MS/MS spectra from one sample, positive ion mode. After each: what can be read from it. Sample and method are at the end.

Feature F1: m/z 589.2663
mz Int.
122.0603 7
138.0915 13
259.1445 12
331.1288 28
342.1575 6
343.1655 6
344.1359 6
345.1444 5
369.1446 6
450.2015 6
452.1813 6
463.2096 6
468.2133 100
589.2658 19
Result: C32H37N4O7+; most likely C32H36N4O7 as [M+H]+. No structure assigned. Likely class: Tetrapyrroles and derivatives. (p = 0.97). Eluted at 4.8 min.
Fragment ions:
  m/z 589.2658 precursor
  m/z 468.2133 C25H30N3O6+
  m/z 452.1813 C24H26N3O6+
  m/z 450.2015 C25H28N3O5+
  m/z 369.1446 C20H21N2O5+
  m/z 345.1444 C18H21N2O5+
  m/z 343.1655 C19H23N2O4+
  m/z 331.1288 C17H19N2O5+
  m/z 259.1445 C15H19N2O2+
  m/z 138.0915 C8H12NO+
  m/z 122.0603 C7H8NO+

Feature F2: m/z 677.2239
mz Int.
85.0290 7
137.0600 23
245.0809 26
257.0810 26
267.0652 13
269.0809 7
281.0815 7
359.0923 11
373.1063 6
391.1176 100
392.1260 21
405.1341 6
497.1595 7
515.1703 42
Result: C36H37O13+; most likely C36H36O13 as [M+H]+. No structure assigned. (p = 0.94). Eluted at 5.0 min.
Fragment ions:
  m/z 515.1703 C30H27O8+
  m/z 497.1595 C30H25O7+
  m/z 405.1341 C24H21O6+
  m/z 392.1260 C23H20O6+•
  m/z 391.1176 C23H19O6+
  m/z 373.1063 C23H17O5+
  m/z 359.0923 C22H15O5+
  m/z 281.0815 C17H13O4+
  m/z 269.0809 C16H13O4+
  m/z 267.0652 C16H11O4+
  m/z 257.0810 C15H13O4+
  m/z 245.0809 C14H13O4+
  m/z 137.0600 C8H9O2+
  m/z 85.0290 C4H5O2+

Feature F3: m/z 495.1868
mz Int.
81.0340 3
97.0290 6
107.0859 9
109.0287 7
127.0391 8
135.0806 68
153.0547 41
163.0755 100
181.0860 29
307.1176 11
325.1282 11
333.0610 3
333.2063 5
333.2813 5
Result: Ion formula C24H31O11+; adduct and structure open. (p = 0.98). Eluted at 4.9 min.
Fragment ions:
  m/z 333.2063 C20H29O4+
  m/z 325.1282 C16H21O7+
  m/z 307.1176 C16H19O6+
  m/z 181.0860 C10H13O3+
  m/z 163.0755 C10H11O2+
  m/z 153.0547 C8H9O3+
  m/z 135.0806 C9H11O+
  m/z 127.0391 C6H7O3+
  m/z 109.0287 C6H5O2+
  m/z 107.0859 C8H11+
  m/z 97.0290 C5H5O2+

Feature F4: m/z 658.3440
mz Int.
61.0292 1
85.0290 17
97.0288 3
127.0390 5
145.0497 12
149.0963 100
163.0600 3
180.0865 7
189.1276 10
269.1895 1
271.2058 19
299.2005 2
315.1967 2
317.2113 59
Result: C32H52NO13+; most likely C32H48O13 as [M+NH4]+. No structure assigned. Likely class: Prenol lipids. (p = 0.99). Eluted at 5.0 min.
Fragment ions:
  m/z 317.2113 C20H29O3+
  m/z 271.2058 C19H27O+
  m/z 189.1276 C13H17O+
  m/z 180.0865 C6H14NO5+
  m/z 149.0963 C10H13O+
  m/z 145.0497 C6H9O4+
  m/z 127.0390 C6H7O3+
  m/z 85.0290 C4H5O2+

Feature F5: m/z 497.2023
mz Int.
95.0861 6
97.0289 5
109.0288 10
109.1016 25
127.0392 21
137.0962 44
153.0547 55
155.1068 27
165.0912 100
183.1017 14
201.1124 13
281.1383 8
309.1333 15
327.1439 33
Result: Ion formula C24H33O11+; adduct and structure open. Likely class: Saccharolipids. (p = 0.98). Eluted at 4.9 min.
Fragment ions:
  m/z 327.1439 C16H23O7+
  m/z 309.1333 C16H21O6+
  m/z 281.1383 C15H21O5+
  m/z 201.1124 C10H17O4+
  m/z 183.1017 C10H15O3+
  m/z 165.0912 C10H13O2+
  m/z 155.1068 C9H15O2+
  m/z 153.0547 C8H9O3+
  m/z 137.0962 C9H13O+
  m/z 127.0392 C6H7O3+
  m/z 109.1016 C8H13+
  m/z 109.0288 C6H5O2+
  m/z 97.0289 C5H5O2+
  m/z 95.0861 C7H11+

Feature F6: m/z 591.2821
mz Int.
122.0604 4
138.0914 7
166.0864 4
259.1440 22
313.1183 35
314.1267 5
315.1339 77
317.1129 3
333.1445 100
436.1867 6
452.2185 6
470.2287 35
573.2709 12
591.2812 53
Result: C32H39N4O7+; most likely C32H38N4O7 as [M+H]+. No structure assigned. (p = 0.94). Eluted at 4.8 min.
Fragment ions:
  m/z 591.2812 precursor
  m/z 573.2709 C32H37N4O6+ (loss of H2O)
  m/z 470.2287 C25H32N3O6+
  m/z 452.2185 C25H30N3O5+
  m/z 436.1867 C24H26N3O5+
  m/z 333.1445 C17H21N2O5+
  m/z 315.1339 C17H19N2O4+
  m/z 313.1183 C17H17N2O4+
  m/z 259.1440 C15H19N2O2+
  m/z 138.0914 C8H12NO+
  m/z 122.0604 C7H8NO+

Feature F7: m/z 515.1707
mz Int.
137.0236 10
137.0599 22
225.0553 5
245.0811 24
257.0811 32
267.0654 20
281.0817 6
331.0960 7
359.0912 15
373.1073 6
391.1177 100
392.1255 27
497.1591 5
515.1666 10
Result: C30H27O8+; most likely C30H26O8 as [M+H]+. No structure assigned. Likely class: 2-arylbenzofuran flavonoids. (p = 0.99). Eluted at 5.0 min.
Fragment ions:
  m/z 515.1666 precursor
  m/z 497.1591 C30H25O7+ (loss of H2O)
  m/z 392.1255 C23H20O6+•
  m/z 391.1177 C23H19O6+
  m/z 373.1073 C23H17O5+
  m/z 359.0912 C22H15O5+
  m/z 331.0960 C21H15O4+
  m/z 281.0817 C17H13O4+
  m/z 267.0654 C16H11O4+
  m/z 257.0811 C15H13O4+
  m/z 245.0811 C14H13O4+
  m/z 225.0553 C14H9O3+
  m/z 137.0599 C8H9O2+
  m/z 137.0236 C7H5O3+

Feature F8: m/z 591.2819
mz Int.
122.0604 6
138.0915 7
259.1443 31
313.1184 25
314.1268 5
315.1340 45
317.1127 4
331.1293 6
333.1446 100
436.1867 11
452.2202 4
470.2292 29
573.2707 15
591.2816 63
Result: C32H39N4O7+; most likely C32H38N4O7 as [M+H]+. No structure assigned. (p = 0.94). Eluted at 5.2 min.
Fragment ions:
  m/z 591.2816 precursor
  m/z 573.2707 C32H37N4O6+ (loss of H2O)
  m/z 470.2292 C25H32N3O6+
  m/z 436.1867 C24H26N3O5+
  m/z 333.1446 C17H21N2O5+
  m/z 331.1293 C17H19N2O5+
  m/z 315.1340 C17H19N2O4+
  m/z 313.1184 C17H17N2O4+
  m/z 259.1443 C15H19N2O2+
  m/z 138.0915 C8H12NO+
  m/z 122.0604 C7H8NO+

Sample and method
Organism: Picea glauca
Instrument: Orbitrap Fusion
Material: leaf
Setting: botanical garden, adult live plants
Data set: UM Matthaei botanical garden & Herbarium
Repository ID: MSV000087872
